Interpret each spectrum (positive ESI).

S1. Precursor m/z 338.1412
113.9513 (3), 172.9983 (3), 201.1286 (4), 202.1295 (5), 210.0226 (3), 258.1054 (3), 258.1850 (73, C17H24NO+ (SO3 lost)), 259.1892 (18), 297.1515 (4), 338.1432 (100, C17H24NO4S+ (precursor))
Annotation?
Likely formula C17H23NO4S ([M+H]+, ion C17H24NO4S+). Class: Morphinans. RT 2.4 min.
Ranked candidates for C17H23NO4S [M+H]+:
CN1CCC23CCCCC2C1Cc1ccc(OS(=O)(=O)O)cc13 (in silico), p=0.15
not listed, p=0.85

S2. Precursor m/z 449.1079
141.0169 (12, C6H5O4+), 147.1138 (4), 153.0166 (11, C7H5O4+), 201.1274 (4), 272.1638 (13), 273.0746 (100, C15H13O5+), 274.0804 (17), 285.1450 (7), 300.1700 (4), 367.0953 (3)
Best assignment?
The ion is C21H21O11+. RT 2.8 min.

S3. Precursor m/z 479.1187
153.0168 (3), 159.0277 (2), 177.0515 (16), 285.0753 (4), 303.0853 (100, C16H15O6+), 304.0921 (25), 305.0924 (4), 345.0896 (4), 370.1073 (2), 479.1199 (3, C22H23O12+ (precursor))
Best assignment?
The ion is C22H23O12+. Class: Flavonoids. RT 2.9 min.

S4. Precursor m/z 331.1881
99.0194 (8), 103.9760 (7), 149.0561 (100, C7H10NaO2+), 150.0553 (9), 285.1584 (7), 285.1877 (17), 289.0856 (9), 292.9698 (8), 295.1396 (10), 315.0144 (7)
Identity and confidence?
The ion is C18H28NaO4+. Another ion of the same compound would help confirm this. RT 3.4 min.

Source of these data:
Species: Homo sapiens
Acquired on: maXis
Material: urine
Clinical group: healthy
Study: DrugMetabolism
Keywords: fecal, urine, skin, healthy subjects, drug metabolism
